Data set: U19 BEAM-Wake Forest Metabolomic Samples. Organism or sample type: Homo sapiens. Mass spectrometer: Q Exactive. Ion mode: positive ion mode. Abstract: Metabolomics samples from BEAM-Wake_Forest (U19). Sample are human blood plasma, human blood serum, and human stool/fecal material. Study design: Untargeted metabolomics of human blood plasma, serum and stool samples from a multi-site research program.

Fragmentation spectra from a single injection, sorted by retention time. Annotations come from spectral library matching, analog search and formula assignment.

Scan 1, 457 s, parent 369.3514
(81.0700 | 5127) (C6H9+)
(95.0856 | 5552) (C7H11+)
(107.0856 | 3269) (C8H11+)
(109.1013 | 4814) (C8H13+)
(121.1014 | 3757) (C9H13+)
(123.1170 | 3032) (C9H15+)
(135.1171 | 6489) (C10H15+)
(147.1171 | 6958) (C11H15+)
(161.1325 | 4961) (C12H17+)
(369.3517 | 10000) (C27H45+ (precursor))
Best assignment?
Ion formula C27H45+; adduct and structure open.

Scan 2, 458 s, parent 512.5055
(60.0448 | 5288) (C2H6NO+)
(67.0546 | 2186) (C5H7+)
(81.0700 | 2720) (C6H9+)
(95.0856 | 4976) (C7H11+)
(242.2479 | 7363) (C15H32NO+)
(252.2687 | 6284) (C17H34N+)
(256.2636 | 2568) (C16H34NO+)
(270.2792 | 9150) (C17H36NO+)
(494.4930 | 10000) (C32H64NO2+ (H2O lost))
(495.4951 | 4333)
Which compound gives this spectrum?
Likely formula C32H65NO3 ([M+H]+, ion C32H66NO3+).

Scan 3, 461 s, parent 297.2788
(57.0703 | 6797) (C4H9+)
(69.0702 | 8486) (C5H9+)
(71.0858 | 6001) (C5H11+)
(81.0700 | 8486) (C6H9+)
(83.0856 | 8491) (C6H11+)
(95.0855 | 10000) (C7H11+)
(97.1012 | 8804) (C7H13+)
(121.1013 | 9185) (C9H13+)
(135.1171 | 9863) (C10H15+)
(247.2421 | 7505) (C18H31+ (CH6O2 lost))
Which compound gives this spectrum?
Ion formula C19H37O2+; adduct and structure open.

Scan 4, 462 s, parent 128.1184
(59.0608 | 1049) (C2H7N2+ (C4H7N lost))
(70.0654 | 3411) (C4H8N+ (C2H6N2 lost))
(83.0605 | 406) (C4H7N2+ (C2H7N lost))
(84.0809 | 602) (C5H10N+ (CH4N2 lost))
(85.0761 | 1738) (C4H9N2+ (C2H5N lost))
(111.0918 | 10000) (C6H11N2+ (NH3 lost))
(112.0951 | 731)
(128.1184 | 1537) (C6H14N3+ (precursor))
Identity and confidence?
Ion formula C6H14N3+; adduct and structure open.
Ranked candidates for C6H13N3 [M+H]+: 2-(2-methyl-4,5-dihydroimidazol-1-yl)ethanamine, CC1=NCCN1CCN 10%; other 90%

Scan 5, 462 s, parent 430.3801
(164.0833 | 3474)
(165.0912 | 10000) (C10H13O2+)
(166.0942 | 1033)
(205.1225 | 966) (C13H17O2+)
(430.3803 | 5674) (C29H50O2+ (precursor))
Best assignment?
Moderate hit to alpha-Tocopherol, Cc1c(C)c2c(c(C)c1O)CCC(C)(CCCC(C)CCCC(C)CCCC(C)C)O2; C29H50O2 as [M]+. The formula is firmer than the structure. Chain, branch and double-bond positions are not determined.

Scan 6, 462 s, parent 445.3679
(57.0704 | 10000) (C4H9+)
(69.0702 | 9380) (C5H9+)
(71.0859 | 7407) (C5H11+)
(83.0857 | 7339) (C6H11+)
(97.1012 | 6284) (C7H13+)
(137.0601 | 6284) (C8H9O2+)
(138.0680 | 5244) (C8H10O2+•)
(139.0757 | 8047) (C8H11O2+)
(165.0911 | 7085) (C10H13O2+)
(167.0705 | 5298) (C9H11O3+)
What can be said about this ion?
Ion formula C29H49O3+; adduct and structure open.

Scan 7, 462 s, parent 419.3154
(57.0704 | 4551) (C4H9+)
(71.0858 | 10000) (C5H11+)
(72.0893 | 430)
(85.1013 | 5967) (C6H13+)
(149.0235 | 9580) (C8H5O3+)
(150.0267 | 610)
(153.0551 | 530) (C8H9O3+)
Identity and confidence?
The ion is best explained as C26H43O4+.

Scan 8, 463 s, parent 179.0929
(81.0449 | 1022) (C4H5N2+ (C4H6N2O lost))
(95.0604 | 2313) (C5H7N2+ (C3H4N2O lost))
(110.0714 | 752) (C5H8N3+ (C3H3NO lost))
(120.0559 | 717) (C6H6N3+ (C2H5NO lost))
(136.0872 | 822) (C7H10N3+ (HNCO lost))
(137.0825 | 10000) (C6H9N4+ (C2H2O lost))
(138.0859 | 755)
(138.1029 | 880)
(161.0822 | 1127) (C8H9N4+ (H2O lost))
(179.0930 | 2058) (C8H11N4O+ (precursor))
What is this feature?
Ion formula C8H11N4O+; adduct and structure open.

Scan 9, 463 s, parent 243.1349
(120.0559 | 920) (C6H6N3+)
(124.0872 | 601) (C6H10N3+)
(161.0822 | 7964) (C8H9N4+ (C4H6N2 lost))
(162.0853 | 593)
(163.0979 | 513) (C8H11N4+ (C4H4N2 lost))
(179.0930 | 2010)
(202.1092 | 10000) (C10H12N5+ (C2H3N lost))
(203.1130 | 911)
(220.1193 | 5522)
(243.1350 | 2162) (C12H15N6+ (precursor))
Annotation?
Ion formula C12H15N6+; adduct and structure open. Another ion of the same compound would help confirm this.

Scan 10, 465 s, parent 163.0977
(54.0343 | 4382) (C3H4N+)
(81.0449 | 3860) (C4H5N2+ (C4H6N2 lost))
(82.0527 | 4302)
(95.0604 | 955) (C5H7N2+ (C3H4N2 lost))
(97.0761 | 1630) (C5H9N2+ (C3H2N2 lost))
(122.0714 | 10000) (C6H8N3+ (C2H3N lost))
(123.0792 | 4102) (C6H9N3+•)
(136.0873 | 4309) (C7H10N3+ (HCN lost))
(140.0822 | 923)
(163.0978 | 6870) (C8H11N4+ (precursor))
Which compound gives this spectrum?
Ion formula C8H11N4+; adduct and structure open.

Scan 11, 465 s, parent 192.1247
(67.0294 | 4404) (C3H3N2+)
(109.0761 | 3342) (C6H9N2+ (C3H5N3 lost))
(110.0714 | 4241) (C5H8N3+ (C4H6N2 lost))
(136.0872 | 3716) (C7H10N3+ (C2H4N2 lost))
(149.0824 | 10000) (C7H9N4+ (C2H5N lost))
(150.0857 | 4146)
(150.1027 | 4941) (C8H12N3+ (CH2N2 lost))
(151.0979 | 5596) (C7H11N4+ (C2H3N lost))
(175.0982 | 3843) (C9H11N4+ (NH3 lost))
(192.1249 | 7583) (C9H14N5+ (precursor))
Which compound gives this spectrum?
Best ion formula, uncertain: C9H14N5+.

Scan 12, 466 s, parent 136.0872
(55.0422 | 1327)
(93.0448 | 1654) (C5H5N2+ (C2H5N lost))
(94.0526 | 1182) (C5H6N2+•)
(95.0604 | 5293) (C5H7N2+ (C2H3N lost))
(96.0556 | 1694) (C4H6N3+ (C3H4 lost))
(96.0682 | 3997)
(109.0761 | 4875) (C6H9N2+ (HCN lost))
(111.0554 | 2186)
(134.0715 | 1260)
(136.0873 | 10000) (C7H10N3+ (precursor))
What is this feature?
Ion formula C7H10N3+; adduct and structure open.

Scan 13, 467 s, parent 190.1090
(66.0342 | 620) (C4H4N+)
(67.0294 | 8115) (C3H3N2+)
(80.0496 | 955) (C5H6N+)
(107.0604 | 2769) (C6H7N2+ (C3H5N3 lost))
(108.0556 | 766) (C5H6N3+ (C4H6N2 lost))
(124.0871 | 801) (C6H10N3+ (C3H2N2 lost))
(148.0871 | 2820) (C8H10N3+ (CH2N2 lost))
(149.0823 | 10000) (C7H9N4+ (C2H3N lost))
(150.0855 | 685)
(190.1092 | 1160) (C9H12N5+ (precursor))
Annotation?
Ion formula C9H12N5+; adduct and structure open.

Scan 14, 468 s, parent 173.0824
(65.0263 | 1985) (C4H3N+•)
(91.0290 | 449) (C5H3N2+ (C4H6N2 lost))
(92.0368 | 10000) (C5H4N2+•)
(106.0526 | 1278) (C6H6N2+•)
(111.0554 | 810)
(132.0559 | 1094) (C7H6N3+ (C2H3N lost))
(133.0637 | 7275) (C7H7N3+•)
(134.0715 | 823) (C7H8N3+ (C2HN lost))
(147.0792 | 1510) (C8H9N3+•)
(173.0824 | 1304) (C9H9N4+ (precursor))
Identity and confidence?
Ion formula C9H9N4+; adduct and structure open. Possibly formed in the source.

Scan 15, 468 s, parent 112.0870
(54.0344 | 837) (C3H4N+ (C2H6N2 lost))
(56.0500 | 737) (C3H6N+ (C2H4N2 lost))
(68.0498 | 1141) (C4H6N+ (CH4N2 lost))
(70.0655 | 3816) (C4H8N+ (CH2N2 lost))
(71.0607 | 2313) (C3H7N2+ (C2H3N lost))
(83.0605 | 4124) (C4H7N2+ (CH3N lost))
(85.0761 | 786) (C4H9N2+ (HCN lost))
(95.0604 | 1224) (C5H7N2+ (NH3 lost))
(96.0808 | 1472)
(112.0871 | 10000) (C5H10N3+ (precursor))
What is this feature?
Ion formula C5H10N3+; adduct and structure open.

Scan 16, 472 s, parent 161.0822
(80.0371 | 3352) (C4H4N2+•)
(81.0449 | 1942) (C4H5N2+ (C4H4N2 lost))
(82.0527 | 2445)
(93.0448 | 2421) (C5H5N2+ (C3H4N2 lost))
(120.0558 | 8472) (C6H6N3+ (C2H3N lost))
(121.0636 | 10000) (C6H7N3+•)
(122.0714 | 4536) (C6H8N3+ (C2HN lost))
(123.0793 | 2062)
(136.0873 | 2198)
(161.0822 | 8535) (C8H9N4+ (precursor))
Annotation?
Ion formula C8H9N4+; adduct and structure open.

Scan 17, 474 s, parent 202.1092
(79.0292 | 1126) (C4H3N2+)
(93.0448 | 1077) (C5H5N2+)
(120.0559 | 2128) (C6H6N3+ (C4H6N2 lost))
(121.0636 | 607)
(122.0715 | 501) (C6H8N3+ (C4H4N2 lost))
(134.0716 | 661) (C7H8N3+ (C3H4N2 lost))
(161.0822 | 10000) (C8H9N4+ (C2H3N lost))
(162.0855 | 633)
(179.0930 | 1340)
(202.1092 | 3982) (C10H12N5+ (precursor))
Best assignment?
Ion formula C10H12N5+; adduct and structure open.

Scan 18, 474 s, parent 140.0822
(56.0500 | 955) (C3H6N+ (C3H4N2O lost))
(58.0292 | 1115) (C2H4NO+ (C4H6N2 lost))
(95.0604 | 2834) (C5H7N2+ (CH3NO lost))
(97.0761 | 1026) (C5H9N2+ (HNCO lost))
(98.0714 | 10000) (C4H8N3+ (C2H2O lost))
(99.0554 | 1613) (C4H7N2O+ (C2H3N lost))
(100.0506 | 1337) (C3H6N3O+ (C3H4 lost))
(122.0715 | 4734) (C6H8N3+ (H2O lost))
(123.0919 | 1216)
(140.0822 | 3054) (C6H10N3O+ (precursor))
What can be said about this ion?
Ion formula C6H10N3O+; adduct and structure open.

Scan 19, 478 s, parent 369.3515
(81.0700 | 5645) (C6H9+)
(83.0856 | 2854) (C6H11+)
(95.0855 | 5850) (C7H11+)
(109.1013 | 6523) (C8H13+)
(135.1171 | 6113) (C10H15+)
(147.1171 | 9756) (C11H15+)
(149.1327 | 2952) (C11H17+)
(161.1324 | 7881) (C12H17+)
(175.1483 | 2800) (C13H19+)
(369.3515 | 10000) (C27H45+ (precursor))
Best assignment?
Ion formula C27H45+; adduct and structure open.

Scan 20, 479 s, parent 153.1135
(70.0654 | 1963) (C4H8N+ (C3H5N3 lost))
(95.0604 | 3110) (C5H7N2+ (C2H6N2 lost))
(97.0761 | 1624) (C5H9N2+ (C2H4N2 lost))
(109.0762 | 1581) (C6H9N2+ (CH4N2 lost))
(110.0714 | 2104) (C5H8N3+ (C2H5N lost))
(111.0792 | 2330)
(111.0919 | 3323) (C6H11N2+ (CH2N2 lost))
(112.0871 | 10000) (C5H10N3+ (C2H3N lost))
(136.0873 | 4314) (C7H10N3+ (NH3 lost))
(153.1136 | 5645) (C7H13N4+ (precursor))
Identity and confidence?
Ion formula C7H13N4+; adduct and structure open.

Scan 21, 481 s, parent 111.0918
(68.0498 | 1470) (C4H6N+ (C2H5N lost))
(69.0451 | 2499) (C3H5N2+ (C3H6 lost))
(70.0529 | 810)
(70.0654 | 4021) (C4H8N+ (C2H3N lost))
(71.0607 | 1897) (C3H7N2+ (C3H4 lost))
(81.0449 | 637) (C4H5N2+ (C2H6 lost))
(83.0605 | 1368) (C4H7N2+ (C2H4 lost))
(85.0761 | 614) (C4H9N2+ (C2H2 lost))
(95.0604 | 1199) (C5H7N2+ (CH4 lost))
(111.0918 | 10000) (C6H11N2+ (precursor))
Identity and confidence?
Ion formula C6H11N2+; adduct and structure open.

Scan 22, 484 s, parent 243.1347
(120.0560 | 533) (C6H6N3+)
(134.0717 | 456) (C7H8N3+)
(161.0821 | 6973) (C8H9N4+ (C4H6N2 lost))
(162.0852 | 542)
(179.0929 | 2040)
(202.1091 | 10000) (C10H12N5+ (C2H3N lost))
(203.1131 | 627)
(220.1193 | 4910)
(221.1227 | 779)
(243.1351 | 1477) (C12H15N6+ (precursor))
What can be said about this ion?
Ion formula C12H15N6+; adduct and structure open. Another ion of the same compound would help confirm this.

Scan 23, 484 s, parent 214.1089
(91.0290 | 1320) (C5H3N2+)
(132.0559 | 4751) (C7H6N3+ (C4H6N2 lost))
(133.0639 | 2087) (C7H7N3+•)
(134.0715 | 1676) (C7H8N3+ (C4H4N2 lost))
(146.0715 | 1145) (C8H8N3+ (C3H4N2 lost))
(173.0824 | 9565) (C9H9N4+ (C2H3N lost))
(174.0903 | 10000) (C9H10N4+•)
(175.0984 | 1874) (C9H11N4+ (C2HN lost))
(188.1058 | 1548) (C10H12N4+•)
(214.1090 | 3718) (C11H12N5+ (precursor))
Annotation?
Ion formula C11H12N5+; adduct and structure open.

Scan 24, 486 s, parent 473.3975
(69.0702 | 925) (C5H9+)
(83.0857 | 710) (C6H11+)
(97.1013 | 794) (C7H13+)
(111.1170 | 735) (C8H15+)
(164.0834 | 789)
(165.0912 | 4780) (C10H13O2+)
(207.1019 | 10000) (C12H15O3+)
(208.1051 | 1249)
(430.3802 | 1780)
(431.3849 | 1193)
Identity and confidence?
C31H52O3, seen as [M+H]+. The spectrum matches alpha-TOCHOPHERYL ACETATE, CC(=O)Oc1c(C)c(C)c2c(c1C)CCC(C)(CCCC(C)CCCC(C)CCCC(C)C)O2 (MSI level 2). The spectrum does not place double bonds or branches.

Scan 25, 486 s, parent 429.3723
(57.0704 | 1364) (C4H9+)
(71.0858 | 1032) (C5H11+)
(81.0701 | 963) (C6H9+)
(95.0855 | 884) (C7H11+)
(135.1169 | 1289) (C10H15+)
(163.1120 | 1537) (C11H15O+)
(165.0912 | 10000) (C10H13O2+)
(205.1227 | 992) (C13H17O2+)
(370.3545 | 1104)
(429.3727 | 1947) (C29H49O2+ (precursor))
What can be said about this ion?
Likely formula C29H48O2 ([M+H]+, ion C29H49O2+).
Ranked candidates for C29H48O2 [M+H]+: Cc1c(C)c2c(c(C)c1O)CCC(C)(C=CCC(C)CCCC(C)CCCC(C)C)O2 30%; CC(=CCC1=C(C)C(=O)C(C)=C(C)C1=O)CCCC(C)CCCC(C)CCCC(C)C 4%; other 66%

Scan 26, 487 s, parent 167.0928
(109.0761 | 410) (C6H9N2+ (CH2N2O lost))
(111.0919 | 506) (C6H11N2+ (CN2O lost))
(124.0873 | 497) (C6H10N3+ (HNCO lost))
(125.0825 | 10000) (C5H9N4+ (C2H2O lost))
(126.0794 | 570)
(126.0858 | 2006)
(167.0929 | 1076) (C7H11N4O+ (precursor))
Best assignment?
Likely formula C7H10N4O ([M+H]+, ion C7H11N4O+). Class: Organonitrogen compounds.
Ranked candidates for C7H10N4O [M+H]+: CC(=O)Nc1nc(C)nc(C)n1 (in silico) 6%; CC(=O)Nc1nnc(C)c(C)n1 (in silico) 5%; N-[6-(methylamino)pyrimidin-4-yl]acetamide, CNc1cc(NC(C)=O)ncn1 4%; other 85%

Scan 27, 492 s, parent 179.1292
(81.0449 | 1204) (C4H5N2+ (C5H10N2 lost))
(95.0604 | 2708) (C5H7N2+ (C4H8N2 lost))
(97.0761 | 1713) (C5H9N2+ (C4H6N2 lost))
(110.0714 | 1139) (C5H8N3+ (C4H7N lost))
(112.0871 | 1080) (C5H10N3+ (C4H5N lost))
(136.0872 | 1261) (C7H10N3+ (C2H5N lost))
(137.0826 | 10000) (C6H9N4+ (C3H6 lost))
(138.1030 | 2428) (C7H12N3+ (C2H3N lost))
(139.0982 | 1226) (C6H11N4+ (C3H4 lost))
(179.1294 | 2246) (C9H15N4+ (precursor))
Identity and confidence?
Ion formula C9H15N4+; adduct and structure open.

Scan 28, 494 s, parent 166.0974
(59.0608 | 1334) (C2H7N2+)
(83.0605 | 2474) (C4H7N2+ (C4H5NO lost))
(107.0605 | 1522) (C6H7N2+ (C2H5NO lost))
(123.0793 | 676)
(124.0872 | 10000) (C6H10N3+ (C2H2O lost))
(125.0712 | 1844) (C6H9N2O+ (C2H3N lost))
(125.0824 | 2869)
(125.0902 | 797)
(148.0871 | 2622) (C8H10N3+ (H2O lost))
(166.0976 | 9111) (C8H12N3O+ (precursor))
What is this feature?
Likely formula C8H11N3O ([M+H]+, ion C8H12N3O+).
Ranked candidates for C8H11N3O [M+H]+: N-(2,5-dimethylpyrimidin-4-yl)acetamide, CC(=O)Nc1nc(C)ncc1C (in silico) 9%; CC(=O)Nc1cnc(C)nc1C (in silico) 4%; CC(=O)Nc1nc(C)cnc1C (in silico) 4%; other 83%

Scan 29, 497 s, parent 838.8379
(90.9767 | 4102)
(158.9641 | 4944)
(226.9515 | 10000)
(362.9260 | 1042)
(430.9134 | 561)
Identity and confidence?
Not annotated.

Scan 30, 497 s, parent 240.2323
(60.0448 | 2003) (C2H6NO+)
(69.0702 | 3108) (C5H9+)
(83.0857 | 2455) (C6H11+)
(90.9766 | 5688)
(97.1012 | 2430) (C7H13+)
(100.1121 | 5854) (C6H14N+)
(126.1280 | 1337) (C8H16N+)
(126.9723 | 2374)
(198.2220 | 3010) (C13H28N+ (C2H2O lost))
(240.2323 | 10000) (C15H30NO+ (precursor))
Which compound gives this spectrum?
Ion formula C15H30NO+; adduct and structure open.
